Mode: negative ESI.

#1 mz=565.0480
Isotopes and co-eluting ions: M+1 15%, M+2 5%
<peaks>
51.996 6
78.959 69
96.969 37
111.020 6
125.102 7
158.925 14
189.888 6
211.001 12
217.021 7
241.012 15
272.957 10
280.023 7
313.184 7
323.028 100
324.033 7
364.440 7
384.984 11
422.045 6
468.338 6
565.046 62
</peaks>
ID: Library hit: Uridine diphosphate glucose; C15H24N2O17P2; [M-H]-; O=c1nc(O)ccn1C1OC(COP(=O)(O)OP(=O)(O)OC2OC(CO)C(O)C(O)C2O)C(O)C1O. A positional isomer or stereoisomer could give the same spectrum. It comes off at 66 s. Collision energy 35.
Peak assignments: m/z 78.959 O3P-; m/z 96.969 H2O4P-; m/z 111.020 C4H3N2O2-; m/z 211.001 C5H8O7P-; m/z 241.012 C6H10O8P-; m/z 280.023 C8H11NO8P-; m/z 323.028 C9H12N2O9P-; m/z 384.984 C9H11N2O11P2- (C6H12O6 lost); m/z 565.046 C15H23N2O17P2- (precursor)

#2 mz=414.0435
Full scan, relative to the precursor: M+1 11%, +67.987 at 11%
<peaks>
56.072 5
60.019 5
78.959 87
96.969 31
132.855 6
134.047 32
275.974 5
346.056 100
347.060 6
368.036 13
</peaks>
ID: The ion is C11H14N5NaO9P-. Another ion of the same compound would help confirm this. (p = 0.98). It comes off at 70 s. Collision energy 35.
Peak assignments: m/z 78.959 O3P-; m/z 96.969 H2O4P-; m/z 346.056 C10H13N5O7P- (CHNaO2 lost); m/z 368.036 C10H12N5NaO7P- (CH2O2 lost)

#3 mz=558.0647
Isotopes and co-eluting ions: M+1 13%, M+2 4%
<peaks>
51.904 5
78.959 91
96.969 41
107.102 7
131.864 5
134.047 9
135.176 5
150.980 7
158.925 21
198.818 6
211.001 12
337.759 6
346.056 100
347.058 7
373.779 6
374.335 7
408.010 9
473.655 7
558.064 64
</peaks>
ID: [M-H]-, C15H23N5O14P2, Nc1ncnc2c1ncn2C1OC(COP(=O)(O)OP(=O)(O)OCC2OC(O)C(O)C2O)C(O)C1O, Adenosine 5'-diphosphoribose [level 2] Could also be Nc1ncnc2c1ncn2C1OC(COP(=O)(O)OP(=O)(O)OCC(O)C(O)C(O)C=O)C(O)C1O. (Nucleosides, nucleotides, and analogues > Purine nucleotides). It comes off at 71 s. Collision energy 35.
Peak assignments: m/z 78.959 O3P-; m/z 96.969 H2O4P-; m/z 134.047 C5H4N5-; m/z 150.980 C3H4O5P-; m/z 346.056 C10H13N5O7P-; m/z 558.064 C15H22N5O14P2- (precursor)

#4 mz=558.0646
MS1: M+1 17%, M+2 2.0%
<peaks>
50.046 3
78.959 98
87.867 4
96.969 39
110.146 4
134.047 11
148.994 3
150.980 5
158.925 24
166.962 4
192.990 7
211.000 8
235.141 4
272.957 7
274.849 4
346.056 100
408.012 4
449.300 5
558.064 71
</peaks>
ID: [M-H]- of Adenosine 5'-diphosphoribose (C15H23N5O14P2); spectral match. O=P(O)(OCC1OC(O)C(O)C1O)OP(=O)(O)OCC1OC(n2cnc3c(N)ncnc32)C(O)C1O Ambiguous: Nc1ncnc2c1ncn2C1OC(COP(=O)(O)OP(=O)(O)OCC(O)C(O)C(O)C=O)C(O)C1O fits too. Compound class: Nucleosides, nucleotides, and analogues > Purine nucleotides. It comes off at 66 s. Collision energy 35.
Peak assignments: m/z 78.959 O3P-; m/z 96.969 H2O4P-; m/z 150.980 C3H4O5P-; m/z 192.990 C5H6O6P-; m/z 346.056 C10H13N5O7P-; m/z 408.012 C10H12N5O9P2- (C5H10O5 lost); m/z 558.064 C15H22N5O14P2- (precursor)

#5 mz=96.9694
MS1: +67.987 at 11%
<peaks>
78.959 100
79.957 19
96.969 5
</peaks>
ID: The ion is H2O4P-. Possibly formed in the source. (p = 0.97). It comes off at 66 s. Collision energy 35.
Peak assignments: m/z 78.959 O3P- (H2O lost); m/z 96.969 H2O4P- (precursor)

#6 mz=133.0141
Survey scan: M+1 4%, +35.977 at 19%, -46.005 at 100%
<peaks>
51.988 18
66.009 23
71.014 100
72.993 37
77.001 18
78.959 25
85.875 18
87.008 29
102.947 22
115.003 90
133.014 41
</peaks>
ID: The ion is C4H5O5-. (p = 1.00). It comes off at 71 s. Collision energy 35.
Peak assignments: m/z 71.014 C3H3O2- (CH2O3 lost); m/z 72.993 C2HO3- (C2H4O2 lost); m/z 87.008 C3H3O3- (CH2O2 lost); m/z 115.003 C4H3O4- (H2O lost); m/z 133.014 C4H5O5- (precursor)

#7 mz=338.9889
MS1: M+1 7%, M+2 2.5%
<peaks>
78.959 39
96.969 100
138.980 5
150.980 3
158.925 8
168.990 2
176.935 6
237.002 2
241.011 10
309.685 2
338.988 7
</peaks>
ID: Ion C6H13O12P2-, likely [M-H]- of C6H14O12P2; structure open. Likely class: Organooxygen compounds. (p = 0.99). It comes off at 68 s. Collision energy 35.
Peak assignments: m/z 78.959 O3P-; m/z 96.969 H2O4P-; m/z 138.980 C2H4O5P-; m/z 241.011 C6H10O8P- (H3PO4 lost); m/z 338.988 C6H13O12P2- (precursor)
Candidates for C6H14O12P2 [M-H]-, with the chance of each: Fosfructose, O=P(O)(O)OCC1OC(O)(COP(=O)(O)O)C(O)C1O, p=0.30; 1,6-di-O-phosphono-fructose, O=C(COP(=O)(O)O)C(O)C(O)C(O)COP(=O)(O)O, p=0.14; Fructose 2,6-bisphosphate, O=P(O)(O)OCC1OC(CO)(OP(=O)(O)O)C(O)C1O, p=0.13; other, p=0.43

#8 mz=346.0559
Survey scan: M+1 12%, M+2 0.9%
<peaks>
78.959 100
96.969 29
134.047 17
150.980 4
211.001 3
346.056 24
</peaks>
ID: [M-H]- of adenosine 5'-monophosphate (C10H14N5O7P); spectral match. Nc1ncnc2c1ncn2C1OC(COP(=O)(O)O)C(O)C1O Ambiguous: 3'-AMP (Nc1ncnc2c1ncn2C1OC(CO)C(OP(=O)(O)O)C1O) fits too. Compound class: Nucleosides, nucleotides, and analogues / Purine nucleotides. May be an in-source fragment of scan 4. It comes off at 66 s. Collision energy 35.
Peak assignments: m/z 78.959 O3P-; m/z 96.969 H2O4P-; m/z 134.047 C5H4N5-; m/z 150.980 C3H4O5P- (C7H9N5O2 lost); m/z 211.001 C5H8O7P- (C5H5N5 lost); m/z 346.056 C10H13N5O7P- (precursor)

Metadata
Sample origin: Vibrio cholerae
Mass spectrometer: Thermo Fusion Orbitrap
Study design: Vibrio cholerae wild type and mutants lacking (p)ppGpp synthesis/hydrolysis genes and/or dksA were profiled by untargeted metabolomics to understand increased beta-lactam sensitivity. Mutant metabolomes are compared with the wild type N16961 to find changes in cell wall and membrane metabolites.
Run details: material: bacterial cells; strain: N16961 background; method: rp neg
Dataset: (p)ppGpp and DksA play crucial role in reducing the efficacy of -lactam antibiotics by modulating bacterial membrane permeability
